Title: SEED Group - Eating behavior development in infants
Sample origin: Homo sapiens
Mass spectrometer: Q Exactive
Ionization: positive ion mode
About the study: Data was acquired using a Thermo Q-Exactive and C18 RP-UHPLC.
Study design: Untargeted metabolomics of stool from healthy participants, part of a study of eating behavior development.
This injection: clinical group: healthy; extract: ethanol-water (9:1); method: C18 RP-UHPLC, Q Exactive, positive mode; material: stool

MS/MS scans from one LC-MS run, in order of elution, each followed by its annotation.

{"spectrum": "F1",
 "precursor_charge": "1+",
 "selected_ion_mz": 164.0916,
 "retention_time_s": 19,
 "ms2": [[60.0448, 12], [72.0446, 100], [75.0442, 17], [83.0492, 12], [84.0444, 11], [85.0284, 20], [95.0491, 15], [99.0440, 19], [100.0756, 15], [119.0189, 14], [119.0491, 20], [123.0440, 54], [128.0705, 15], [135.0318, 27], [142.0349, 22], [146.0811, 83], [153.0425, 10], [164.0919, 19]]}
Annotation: C6H14NO4+; most likely C6H13NO4 as [M+H]+. No structure assigned. Likely class: Organooxygen compounds. Estimated probability 0.94.
Peaks:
  60.0448 C2H6NO+
  72.0446 C3H6NO+ loss of C3H8O3
  75.0442 C3H7O2+ loss of C3H7NO2
  83.0492 C5H7O+ loss of CH7NO3
  84.0444 C4H6NO+ loss of C2H8O3
  85.0284 C4H5O2+ loss of C2H9NO2
  99.0440 C5H7O2+ loss of CH7NO2
  100.0756 C5H10NO+ loss of CH2O2 + H2O
  128.0705 C6H10NO2+ loss of 2 H2O
  146.0811 C6H12NO3+ loss of H2O
  164.0919 C6H14NO4+ (precursor)

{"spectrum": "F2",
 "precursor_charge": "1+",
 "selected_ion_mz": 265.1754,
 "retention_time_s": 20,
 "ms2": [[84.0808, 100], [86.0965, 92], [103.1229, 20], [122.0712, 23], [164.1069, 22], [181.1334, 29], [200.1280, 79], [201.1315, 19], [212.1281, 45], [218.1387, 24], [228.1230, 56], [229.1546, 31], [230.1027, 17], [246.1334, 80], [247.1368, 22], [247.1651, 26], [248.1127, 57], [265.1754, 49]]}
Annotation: C11H25N2O5+; most likely C11H24N2O5 as [M+H]+. No structure assigned. Estimated probability 0.91.
Peaks:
  84.0808 C5H10N+
  86.0965 C5H12N+
  103.1229 C5H15N2+
  164.1069 C10H14NO+
  181.1334 C10H17N2O+ loss of CH8O4
  200.1280 C10H18NO3+ loss of CH7NO2
  212.1281 C11H18NO3+ loss of 2 H2O + NH3
  218.1387 C10H20NO4+ loss of CH5NO
  229.1546 C11H21N2O3+ loss of 2 H2O
  247.1651 C11H23N2O4+ loss of H2O
  265.1754 C11H25N2O5+ (precursor)
Ranked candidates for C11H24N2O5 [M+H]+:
  NCCCCCNCC(=O)C(O)C(O)C(O)CO (in silico): 0.11
  NCCCCCNC(C=O)C(O)C(O)C(O)CO (in silico): 0.03
  none of these: 0.86

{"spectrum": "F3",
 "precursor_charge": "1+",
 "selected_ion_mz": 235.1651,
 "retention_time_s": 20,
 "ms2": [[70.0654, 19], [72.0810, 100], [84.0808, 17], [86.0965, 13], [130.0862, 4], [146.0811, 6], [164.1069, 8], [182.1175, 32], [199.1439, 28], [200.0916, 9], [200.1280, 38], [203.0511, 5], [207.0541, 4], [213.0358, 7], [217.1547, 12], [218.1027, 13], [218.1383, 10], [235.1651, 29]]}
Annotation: C10H23N2O4+; most likely C10H22N2O4 as [M+H]+. No structure assigned. Likely class: Organooxygen compounds. Estimated probability 0.96.
Peaks:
  70.0654 C4H8N+
  72.0810 C4H10N+
  84.0808 C5H10N+
  86.0965 C5H12N+
  146.0811 C6H12NO3+ loss of C4H11NO
  164.1069 C10H14NO+ loss of H9NO3
  182.1175 C10H16NO2+ loss of 2 H2O + NH3
  199.1439 C10H19N2O2+ loss of 2 H2O
  200.1280 C10H18NO3+ loss of H2O + NH3
  217.1547 C10H21N2O3+ loss of H2O
  218.1383 C10H20NO4+ loss of NH3
  235.1651 C10H23N2O4+ (precursor)
Ranked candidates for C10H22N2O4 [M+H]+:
  CC(O)C(O)C(O)C(=O)CNCCCCN (in silico): 0.06
  CC1OC(O)C(NCCCCN)C(O)C1O (in silico): 0.06
  CC1OC(NCCCCN)C(O)C(O)C1O (in silico): 0.03
  none of these: 0.85

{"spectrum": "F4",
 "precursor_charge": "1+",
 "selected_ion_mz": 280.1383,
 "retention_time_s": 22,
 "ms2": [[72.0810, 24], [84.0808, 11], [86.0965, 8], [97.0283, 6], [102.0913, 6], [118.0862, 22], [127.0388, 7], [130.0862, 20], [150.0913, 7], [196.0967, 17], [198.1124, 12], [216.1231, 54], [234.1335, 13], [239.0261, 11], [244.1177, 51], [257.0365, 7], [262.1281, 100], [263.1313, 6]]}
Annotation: Level 3: related to the [M+H]+ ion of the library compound, CC(C)(C)C(N)C(=O)OCC(=O)C(O)C(O)C(O)CO, with -CH2 (-14.0157 Da). 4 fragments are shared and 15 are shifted. Likely C11H21NO7, observed as [M+H]+. The scaffold is a hypothesis.
Peaks:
  72.0810 C4H10N+
  84.0808 C5H10N+
  86.0965 C5H12N+
  97.0283 C5H5O2+
  102.0913 C5H12NO+
  118.0862 C5H12NO2+
  130.0862 C6H12NO2+
  150.0913 C9H12NO+
  196.0967 C10H14NO3+ loss of CH8O4
  198.1124 C10H16NO3+ loss of CH6O4
  216.1231 C10H18NO4+ loss of CH2O2 + H2O
  234.1335 C10H20NO5+ loss of CH2O2
  244.1177 C11H18NO5+ loss of 2 H2O
  262.1281 C11H20NO6+ loss of H2O

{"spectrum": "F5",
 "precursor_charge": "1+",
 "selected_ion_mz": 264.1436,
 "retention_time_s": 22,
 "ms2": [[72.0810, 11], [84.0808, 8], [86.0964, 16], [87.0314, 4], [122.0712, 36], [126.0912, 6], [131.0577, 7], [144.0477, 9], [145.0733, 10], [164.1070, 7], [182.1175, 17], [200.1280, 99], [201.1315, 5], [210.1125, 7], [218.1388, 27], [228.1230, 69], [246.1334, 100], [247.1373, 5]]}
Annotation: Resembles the [M+H]+ spectrum of a known compound (CC(C)CC(NC(C=O)C(O)C(O)C(O)CO)C(=O)O, m/z 294.1547); the precursor differs by -CH2O. (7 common, 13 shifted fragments) Ion C11H22NO6+, neutral C11H21NO6. The formula is firmer than the structure.
Peaks:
  86.0964 C5H12N+
  164.1070 C10H14NO+
  182.1175 C10H16NO2+ loss of CH6O4
  200.1280 C10H18NO3+ loss of CH2O2 + H2O
  210.1125 C11H16NO3+ loss of 3 H2O
  218.1388 C10H20NO4+ loss of CH2O2
  228.1230 C11H18NO4+ loss of 2 H2O
  246.1334 C11H20NO5+ loss of H2O

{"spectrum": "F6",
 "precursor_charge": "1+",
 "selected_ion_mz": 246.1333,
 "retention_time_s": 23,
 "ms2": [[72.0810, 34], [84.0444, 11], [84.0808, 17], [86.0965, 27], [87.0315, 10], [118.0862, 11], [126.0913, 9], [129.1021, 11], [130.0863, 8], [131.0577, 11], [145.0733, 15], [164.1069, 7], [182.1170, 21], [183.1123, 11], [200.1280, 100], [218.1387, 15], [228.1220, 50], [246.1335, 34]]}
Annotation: Composition C11H20NO5+; not identified further. Likely class: Carboxylic acids and derivatives. Estimated probability 1.00.
Peaks:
  72.0810 C4H10N+
  84.0444 C4H6NO+
  84.0808 C5H10N+
  86.0965 C5H12N+
  118.0862 C5H12NO2+
  126.0913 C7H12NO+
  130.0863 C6H12NO2+
  164.1069 C10H14NO+ loss of CH6O4
  182.1170 C10H16NO2+ loss of CH2O2 + H2O
  200.1280 C10H18NO3+ loss of CH2O2
  218.1387 C10H20NO4+ loss of CO
  228.1220 C11H18NO4+ loss of H2O
  246.1335 C11H20NO5+ (precursor)

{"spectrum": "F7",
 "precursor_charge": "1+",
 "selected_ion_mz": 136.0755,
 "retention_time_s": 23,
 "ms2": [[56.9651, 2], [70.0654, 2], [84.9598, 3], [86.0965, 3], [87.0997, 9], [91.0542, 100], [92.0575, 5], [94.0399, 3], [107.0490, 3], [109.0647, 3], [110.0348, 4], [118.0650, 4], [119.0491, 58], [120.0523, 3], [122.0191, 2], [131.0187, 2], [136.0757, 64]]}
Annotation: Composition C8H10NO+; not identified further. Estimated probability 1.00.
Peaks:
  91.0542 C7H7+ loss of CH3NO
  118.0650 C8H8N+ loss of H2O
  119.0491 C8H7O+ loss of NH3
  136.0757 C8H10NO+ (precursor)

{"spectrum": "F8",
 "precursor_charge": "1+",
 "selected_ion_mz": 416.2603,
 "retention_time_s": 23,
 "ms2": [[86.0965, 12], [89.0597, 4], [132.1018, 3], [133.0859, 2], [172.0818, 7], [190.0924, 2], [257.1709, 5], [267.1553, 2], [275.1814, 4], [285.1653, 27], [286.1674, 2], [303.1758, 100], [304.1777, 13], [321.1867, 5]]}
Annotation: Unassigned.

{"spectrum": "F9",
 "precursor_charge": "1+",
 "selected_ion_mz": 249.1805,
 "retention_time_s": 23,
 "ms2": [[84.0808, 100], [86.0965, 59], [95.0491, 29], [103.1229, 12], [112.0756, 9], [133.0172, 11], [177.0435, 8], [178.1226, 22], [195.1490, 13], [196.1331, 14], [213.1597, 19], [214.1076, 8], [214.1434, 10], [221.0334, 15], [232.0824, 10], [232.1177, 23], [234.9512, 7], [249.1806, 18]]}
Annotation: C11H25N2O4+; most likely C11H24N2O4 as [M+H]+. No structure assigned. Estimated probability 0.94.
Peaks:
  84.0808 C5H10N+
  86.0965 C5H12N+
  95.0491 C6H7O+
  103.1229 C5H15N2+
  112.0756 C6H10NO+
  178.1226 C11H16NO+ loss of H9NO3
  195.1490 C11H19N2O+ loss of 3 H2O
  196.1331 C11H18NO2+ loss of 2 H2O + NH3
  213.1597 C11H21N2O2+ loss of 2 H2O
  214.1434 C11H20NO3+ loss of H2O + NH3
  249.1806 C11H25N2O4+ (precursor)

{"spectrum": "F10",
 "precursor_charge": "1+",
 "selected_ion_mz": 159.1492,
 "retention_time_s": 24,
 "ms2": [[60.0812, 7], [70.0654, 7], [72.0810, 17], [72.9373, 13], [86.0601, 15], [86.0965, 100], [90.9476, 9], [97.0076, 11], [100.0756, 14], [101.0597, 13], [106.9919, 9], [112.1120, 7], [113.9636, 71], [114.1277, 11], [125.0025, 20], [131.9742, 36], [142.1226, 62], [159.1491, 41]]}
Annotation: C8H19N2O+; most likely C8H18N2O as [M+H]+. No structure assigned. Likely class: Carboxylic acids and derivatives. Estimated probability 0.95.
Peaks:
  60.0812 C3H10N+ loss of C5H9NO
  70.0654 C4H8N+ loss of C4H11NO
  72.0810 C4H10N+ loss of C4H9NO
  86.0601 C4H8NO+ loss of C4H11N
  86.0965 C5H12N+ loss of C3H7NO
  100.0756 C5H10NO+ loss of C3H9N
  112.1120 C7H14N+ loss of CH5NO
  114.1277 C7H16N+ loss of CH3NO
  142.1226 C8H16NO+ loss of NH3
  159.1491 C8H19N2O+ (precursor)
Ranked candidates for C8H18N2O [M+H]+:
  C3:0 Cadaverine, CCC(=O)NCCCCCN: 0.30
  none of these: 0.70

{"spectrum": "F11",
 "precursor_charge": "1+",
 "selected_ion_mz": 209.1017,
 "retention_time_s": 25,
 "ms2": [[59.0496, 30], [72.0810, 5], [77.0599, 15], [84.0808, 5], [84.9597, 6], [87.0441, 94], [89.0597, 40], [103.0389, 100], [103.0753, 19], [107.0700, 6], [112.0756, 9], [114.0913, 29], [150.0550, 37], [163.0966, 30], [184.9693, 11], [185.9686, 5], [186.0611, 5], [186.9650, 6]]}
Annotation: Composition C8H17O6+; not identified further. Estimated probability 1.00.
Peaks:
  59.0496 C3H7O+
  77.0599 C3H9O2+
  87.0441 C4H7O2+
  89.0597 C4H9O2+
  103.0389 C4H7O3+
  103.0753 C5H11O2+
  107.0700 C4H11O3+
  163.0966 C7H15O4+ loss of CH2O2

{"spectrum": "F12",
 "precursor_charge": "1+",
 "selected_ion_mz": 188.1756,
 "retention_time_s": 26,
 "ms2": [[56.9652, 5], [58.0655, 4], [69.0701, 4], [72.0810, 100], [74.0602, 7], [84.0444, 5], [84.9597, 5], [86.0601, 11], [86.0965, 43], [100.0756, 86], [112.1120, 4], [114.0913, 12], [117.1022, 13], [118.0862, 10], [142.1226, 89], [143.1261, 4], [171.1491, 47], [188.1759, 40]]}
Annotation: Formula C9H21N3O, ion [M+H]+. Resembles N1-Acetylspermidine (CC(=O)NCCCNCCCCN) but not peak for peak; possibly an isomer. Belongs to Organic acids and derivatives / Carboximidic acids and derivatives.
Peaks:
  58.0655 C3H8N+
  69.0701 C5H9+
  72.0810 C4H10N+
  84.0444 C4H6NO+
  86.0601 C4H8NO+
  86.0965 C5H12N+
  100.0756 C5H10NO+ loss of C4H12N2
  112.1120 C7H14N+ loss of C2H8N2O
  114.0913 C6H12NO+ loss of C3H10N2
  117.1022 C5H13N2O+ loss of C4H9N
  142.1226 C8H16NO+ loss of CH6N2
  171.1491 C9H19N2O+ loss of NH3
  188.1759 C9H22N3O+ (precursor)
